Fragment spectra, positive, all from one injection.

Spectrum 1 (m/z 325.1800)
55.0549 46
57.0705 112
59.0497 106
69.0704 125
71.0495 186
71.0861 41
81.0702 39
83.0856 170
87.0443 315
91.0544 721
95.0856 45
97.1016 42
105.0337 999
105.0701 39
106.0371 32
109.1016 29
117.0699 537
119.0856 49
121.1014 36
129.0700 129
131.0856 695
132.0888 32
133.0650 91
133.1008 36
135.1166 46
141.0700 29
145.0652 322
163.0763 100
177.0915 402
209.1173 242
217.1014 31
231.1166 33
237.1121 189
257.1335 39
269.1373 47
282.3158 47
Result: The ion is C21H25O3+. Estimated probability 0.99. RT = 5.1 min.
Peak assignments: 55.0549 = C4H7+; 57.0705 = C4H9+; 59.0497 = C3H7O+; 69.0704 = C5H9+; 71.0495 = C4H7O+; 71.0861 = C5H11+; 83.0856 = C6H11+; 87.0443 = C4H7O2+; 91.0544 = C7H7+; 95.0856 = C7H11+; 97.1016 = C7H13+; 105.0337 = C7H5O+; 117.0699 = C9H9+; 119.0856 = C9H11+; 129.0700 = C10H9+; 131.0856 = C10H11+; 133.0650 = C9H9O+; 135.1166 = C10H15+; 145.0652 = C10H9O+; 163.0763 = C10H11O2+; 177.0915 = C11H13O2+; 209.1173 = C12H17O3+

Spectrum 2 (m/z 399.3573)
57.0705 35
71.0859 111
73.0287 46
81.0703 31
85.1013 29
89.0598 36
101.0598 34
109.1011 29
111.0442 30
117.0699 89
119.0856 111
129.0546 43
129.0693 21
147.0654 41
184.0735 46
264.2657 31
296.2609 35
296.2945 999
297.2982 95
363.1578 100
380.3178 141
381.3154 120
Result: The ion is C23H47N2O3+. Likely class: Carboxylic acids and derivatives. Estimated probability 0.93. RT = 5.2 min.
Peak assignments: 71.0859 = C5H11+; 73.0287 = C3H5O2+; 117.0699 = C9H9+; 119.0856 = C9H11+; 129.0546 = C6H9O3+; 296.2945 = C19H38NO+
Possible structures for C23H46N2O3 [M+H]+ (probability): pendecamaine, CCCCCCCCCCCCCCCC(=O)NCCC[N+](C)(C)CC(=O)[O-] (0.42); something else (0.58)

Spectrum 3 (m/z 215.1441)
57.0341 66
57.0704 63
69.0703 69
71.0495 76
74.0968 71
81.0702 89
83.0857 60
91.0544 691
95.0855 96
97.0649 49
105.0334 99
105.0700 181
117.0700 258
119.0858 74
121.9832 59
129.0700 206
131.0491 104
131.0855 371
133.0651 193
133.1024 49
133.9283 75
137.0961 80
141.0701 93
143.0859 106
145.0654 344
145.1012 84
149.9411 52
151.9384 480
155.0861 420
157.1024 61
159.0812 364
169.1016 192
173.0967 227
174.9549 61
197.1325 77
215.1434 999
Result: The ion is C15H19O+. Estimated probability 0.98. RT = 5.3 min.
Peak assignments: 57.0341 = C3H5O+; 57.0704 = C4H9+; 69.0703 = C5H9+; 71.0495 = C4H7O+; 81.0702 = C6H9+; 83.0857 = C6H11+; 91.0544 = C7H7+; 95.0855 = C7H11+; 97.0649 = C6H9O+; 105.0334 = C7H5O+; 105.0700 = C8H9+; 117.0700 = C9H9+; 119.0858 = C9H11+; 129.0700 = C10H9+; 131.0491 = C9H7O+; 131.0855 = C10H11+; 133.0651 = C9H9O+; 137.0961 = C9H13O+; 141.0701 = C11H9+; 143.0859 = C11H11+; 145.0654 = C10H9O+; 145.1012 = C11H13+; 155.0861 = C12H11+; 159.0812 = C11H11O+; 169.1016 = C13H13+; 173.0967 = C12H13O+; 197.1325 = C15H17+; 215.1434 = C15H19O+ precursor

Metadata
Organism: Homo sapiens
Acquired on: Q Exactive
Preparation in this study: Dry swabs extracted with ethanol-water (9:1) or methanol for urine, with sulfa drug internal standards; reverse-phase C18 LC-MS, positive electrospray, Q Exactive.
This injection: method: C18 positive ESI, Q Exactive; material: standard mix of compounds; run type: standard
Project: Amerindians UrbanizationGradient
Tags: feces, urine, skin, urban
